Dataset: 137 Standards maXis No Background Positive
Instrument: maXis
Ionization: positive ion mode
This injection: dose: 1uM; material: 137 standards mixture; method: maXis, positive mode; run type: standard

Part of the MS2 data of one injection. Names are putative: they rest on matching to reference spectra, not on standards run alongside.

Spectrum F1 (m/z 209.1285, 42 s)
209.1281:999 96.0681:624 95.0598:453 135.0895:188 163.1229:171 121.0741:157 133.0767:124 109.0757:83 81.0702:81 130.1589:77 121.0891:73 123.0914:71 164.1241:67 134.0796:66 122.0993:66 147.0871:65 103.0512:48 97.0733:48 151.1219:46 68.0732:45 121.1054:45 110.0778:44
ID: Composition C11H17N2O2+; not identified further.

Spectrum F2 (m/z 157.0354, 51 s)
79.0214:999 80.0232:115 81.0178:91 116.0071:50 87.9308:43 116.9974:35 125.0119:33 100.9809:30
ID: Composition C4H13O2S2+; not identified further.

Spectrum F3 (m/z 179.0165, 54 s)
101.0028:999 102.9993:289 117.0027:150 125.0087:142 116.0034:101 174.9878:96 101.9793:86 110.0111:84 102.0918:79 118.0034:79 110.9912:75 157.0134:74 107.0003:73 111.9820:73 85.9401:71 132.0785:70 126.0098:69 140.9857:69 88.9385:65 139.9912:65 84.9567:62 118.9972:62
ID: Composition C4H12NaO2S2+; not identified further. This ion alone may not settle the call.

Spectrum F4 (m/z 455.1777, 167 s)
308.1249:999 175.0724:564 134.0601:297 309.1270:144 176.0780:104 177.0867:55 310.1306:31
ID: Level 2: Methotrexate | C20H22N8O5 | [M+H]+ | CN(Cc1cnc2nc(N)nc(N)c2n1)c1ccc(C(=O)NC(CCC(=O)O)C(=O)O)cc1. Compound class: Carboxylic acids and derivatives.

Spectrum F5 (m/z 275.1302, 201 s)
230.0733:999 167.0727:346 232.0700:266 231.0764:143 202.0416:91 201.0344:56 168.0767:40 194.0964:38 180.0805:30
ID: Main product ions: 230.0733 C14H13ClN+, 202.0416 C12H9ClN+. Best structure, with high confidence: chlorpheniramine, CN(C)CCC(c1ccc(Cl)cc1)c1ccccn1 (C16H19ClN2, [M+H]+). Likely class: Pyridines and derivatives.
Candidates for C16H19ClN2 [M+H]+, with the chance of each: chlorpheniramine, CN(C)CCC(c1ccc(Cl)cc1)c1ccccn1: 1.00; none of these: 0.00

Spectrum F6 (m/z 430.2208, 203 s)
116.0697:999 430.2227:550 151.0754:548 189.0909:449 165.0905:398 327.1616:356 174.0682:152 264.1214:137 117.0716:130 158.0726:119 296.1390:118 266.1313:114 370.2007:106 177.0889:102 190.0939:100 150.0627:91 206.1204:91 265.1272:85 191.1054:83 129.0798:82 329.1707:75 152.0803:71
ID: Composition C24H32NO6+; not identified further. Likely class: Isoquinolines and derivatives.
Candidates for C24H31NO6 [M]+, with the chance of each: COc1ccc(CC2c3cc(OC)c(OC)cc3CC[N+]2(C)CCC(=O)[O-])cc1OC: 0.51; none of these: 0.49

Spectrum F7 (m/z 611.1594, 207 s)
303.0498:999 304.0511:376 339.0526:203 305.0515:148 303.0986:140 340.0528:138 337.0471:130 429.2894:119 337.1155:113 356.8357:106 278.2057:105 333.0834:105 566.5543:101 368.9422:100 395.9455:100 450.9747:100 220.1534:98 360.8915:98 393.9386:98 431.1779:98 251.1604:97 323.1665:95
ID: Composition C27H31O16+; not identified further. Likely class: Flavonoids.

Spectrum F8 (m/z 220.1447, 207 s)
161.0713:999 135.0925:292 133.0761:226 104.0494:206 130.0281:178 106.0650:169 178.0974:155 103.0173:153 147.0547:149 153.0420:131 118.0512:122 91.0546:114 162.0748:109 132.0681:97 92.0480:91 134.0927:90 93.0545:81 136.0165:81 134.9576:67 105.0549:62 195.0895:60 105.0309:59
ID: Ion C12H18N3O+, likely [M+H]+ of C12H17N3O; structure open. Likely class: Benzene and substituted derivatives.
Candidates for C12H17N3O [M+H]+, with the chance of each: 4-[(methylhydrazinylidene)methyl]-N-propan-2-ylbenzamide, CNN=Cc1ccc(C(=O)NC(C)C)cc1: 0.49; none of these: 0.51

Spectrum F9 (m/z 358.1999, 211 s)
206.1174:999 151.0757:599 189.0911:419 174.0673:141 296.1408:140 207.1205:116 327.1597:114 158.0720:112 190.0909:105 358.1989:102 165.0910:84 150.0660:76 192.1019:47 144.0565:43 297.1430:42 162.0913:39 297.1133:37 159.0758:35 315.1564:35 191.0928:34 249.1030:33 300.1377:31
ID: Neutral formula C21H27NO4 ([M+H]+); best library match Laudanosine, SMILES COc1ccc(CC2c3cc(OC)c(OC)cc3CCN2C)cc1OC. Compound class: Organoheterocyclic compounds > Isoquinolines and derivatives.

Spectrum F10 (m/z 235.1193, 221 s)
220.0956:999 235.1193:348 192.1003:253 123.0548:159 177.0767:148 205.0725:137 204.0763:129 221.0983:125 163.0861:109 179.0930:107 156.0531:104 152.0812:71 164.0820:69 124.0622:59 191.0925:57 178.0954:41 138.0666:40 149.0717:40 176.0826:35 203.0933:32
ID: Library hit: epirizole; C11H14N4O2; [M+H]+; COc1cc(C)nc(-n2nc(C)cc2OC)n1. Belongs to Organooxygen compounds.

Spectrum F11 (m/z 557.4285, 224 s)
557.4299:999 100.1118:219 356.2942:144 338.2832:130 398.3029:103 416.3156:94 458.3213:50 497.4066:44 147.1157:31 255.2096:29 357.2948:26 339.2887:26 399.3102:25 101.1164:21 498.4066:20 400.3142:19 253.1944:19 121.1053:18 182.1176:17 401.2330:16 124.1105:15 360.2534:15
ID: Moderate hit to Vecuronium, CC(=O)OC1CC2CCC3C(CCC4(C)C3CC([N+]3(C)CCCCC3)C4OC(C)=O)C2(C)CC1N1CCCCC1; C34H57N2O4 as [M]+. The formula is firmer than the structure. (Lipids and lipid-like molecules > Steroids and steroid derivatives)

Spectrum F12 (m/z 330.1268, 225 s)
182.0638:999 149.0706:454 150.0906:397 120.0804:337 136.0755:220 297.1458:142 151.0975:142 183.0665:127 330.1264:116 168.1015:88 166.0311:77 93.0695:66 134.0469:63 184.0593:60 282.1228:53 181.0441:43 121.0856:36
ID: Peaks explained: 182.0638 C9H12NOS+, 150.0906 C9H12NO+, 149.0706 C8H9N2O+, 120.0804 C8H10N+. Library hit: Ufiprazole; C17H19N3O2S; [M+H]+; COc1ccc2[nH]c(SCc3ncc(C)c(OC)c3C)nc2c1. Compound class: Benzimidazoles.

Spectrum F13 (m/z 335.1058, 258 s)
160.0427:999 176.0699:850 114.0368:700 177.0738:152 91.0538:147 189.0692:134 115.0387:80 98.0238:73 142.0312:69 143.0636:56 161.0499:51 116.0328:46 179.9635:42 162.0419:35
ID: C16H18N2O4S, seen as [M+H]+. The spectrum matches Penicillin G, CC1(C)SC2C(N=C(O)Cc3ccccc3)C(=O)N2C1C(=O)O (MSI level 2). Isomers are not excluded. Class: Organic acids and derivatives / Carboxylic acids and derivatives.

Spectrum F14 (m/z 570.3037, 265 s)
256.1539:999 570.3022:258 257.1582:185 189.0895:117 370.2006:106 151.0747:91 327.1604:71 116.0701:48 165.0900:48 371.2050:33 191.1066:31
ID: Composition C32H44NO8+; not identified further. Likely class: Isoquinolines and derivatives.
Candidates for C32H44NO8 [M]+, with the chance of each: C=CC(=O)OCCCCCOC(=O)CC[N+]1(C)CCc2cc(OC)c(OC)cc2C1Cc1ccc(OC)c(OC)c1: 0.30; C=CC(=O)OCCCCCOC(=O)CC[N+]1(C)Cc2cc(OC)c(OC)cc2C(Cc2ccc(OC)c(OC)c2)C1: 0.03; none of these: 0.67

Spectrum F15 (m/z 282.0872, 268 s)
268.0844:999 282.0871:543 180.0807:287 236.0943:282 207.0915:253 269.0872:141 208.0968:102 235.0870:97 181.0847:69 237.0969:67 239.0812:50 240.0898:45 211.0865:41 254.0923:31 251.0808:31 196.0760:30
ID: Formula C15H11N3O3, ion [M+H]+. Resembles Nitrazepam (c1c([N+](=O)[O-])ccc2c1C(c1ccccc1)=NCC(=O)N2) but not peak for peak; possibly an isomer. Compound class: Organoheterocyclic compounds > Benzodiazepines.

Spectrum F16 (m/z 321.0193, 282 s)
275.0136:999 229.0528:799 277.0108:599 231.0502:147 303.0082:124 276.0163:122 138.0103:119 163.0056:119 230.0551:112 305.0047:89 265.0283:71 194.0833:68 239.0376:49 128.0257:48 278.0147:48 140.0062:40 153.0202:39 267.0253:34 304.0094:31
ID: Fragment formulas: 303.0082 C15H9Cl2N2O+, 275.0136 C14H9Cl2N2+, 229.0528 C13H10ClN2+. Neutral formula C15H10Cl2N2O2 ([M+H]+); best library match lorazepam, SMILES O=C1Nc2ccc(Cl)cc2C(c2ccccc2Cl)=NC1O. Could also be O=C1N=C(c2ccccc2Cl)c2cc(Cl)ccc2NC1O. Belongs to Benzodiazepines.

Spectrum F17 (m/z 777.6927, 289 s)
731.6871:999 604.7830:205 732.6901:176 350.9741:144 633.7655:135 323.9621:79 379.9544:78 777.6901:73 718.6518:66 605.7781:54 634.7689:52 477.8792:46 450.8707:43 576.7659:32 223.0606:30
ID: Composition C47H94NaO6+; not identified further. Likely class: Carboxylic acids and derivatives.

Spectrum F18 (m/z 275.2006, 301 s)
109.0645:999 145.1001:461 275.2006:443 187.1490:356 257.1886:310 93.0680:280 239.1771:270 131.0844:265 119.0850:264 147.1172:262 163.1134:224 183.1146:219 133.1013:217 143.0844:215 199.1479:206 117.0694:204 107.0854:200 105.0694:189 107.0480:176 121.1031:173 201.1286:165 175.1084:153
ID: Ion C18H27O2+, likely [M+H]+ of C18H26O2; structure open.
Candidates for C18H26O2 [M+H]+, with the chance of each: Nandrolone, CC12CCC3C4CCC(=O)C=C4CCC3C1CCC2O: 0.41; none of these: 0.59

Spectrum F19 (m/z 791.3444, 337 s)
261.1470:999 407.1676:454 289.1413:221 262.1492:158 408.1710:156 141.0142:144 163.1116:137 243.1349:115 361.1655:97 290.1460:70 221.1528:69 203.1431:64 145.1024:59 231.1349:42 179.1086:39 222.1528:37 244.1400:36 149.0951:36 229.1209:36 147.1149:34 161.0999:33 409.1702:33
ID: Composition C38H56NaO16+; not identified further. Likely class: Prenol lipids.
Candidates for C19H28O8 [2M+Na]+, with the chance of each: Artesunate, CC1CCC2C(C)C(OC(=O)CCC(=O)O)OC3OC4(C)CCC1C32OO4: 0.30; CC1C(OC(=O)CCC(=O)O)OC2OC3(C)CCC4(OO3)C(C)CCC1C24: 0.17; CC1CCC2C(C)C(C(=O)OCCC(=O)O)OC3OC4(C)CCC1C32OO4: 0.08; CC1CCC2C(C)C(OC(=O)CCC(=O)O)OC3OC4(C)OC32C1CC4O: 0.07; CC1C(OC(=O)CCC(=O)O)OC2(C)OC3(C)CCC4CCCC1C42OO3: 0.07; none of these: 0.31

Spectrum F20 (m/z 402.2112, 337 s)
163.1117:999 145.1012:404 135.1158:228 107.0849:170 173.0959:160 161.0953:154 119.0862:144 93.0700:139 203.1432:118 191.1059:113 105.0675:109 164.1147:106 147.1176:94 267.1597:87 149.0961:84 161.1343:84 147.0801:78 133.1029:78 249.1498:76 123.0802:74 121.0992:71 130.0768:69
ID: [M+NH4]+ of C19H28O8. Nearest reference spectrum Artesunate, CC1CCC2C(C)C(OC(=O)CCC(=O)O)OC3OC4(C)CCC1C32OO4; the fit is partial, so an isomer is as likely. Belongs to Prenol lipids.
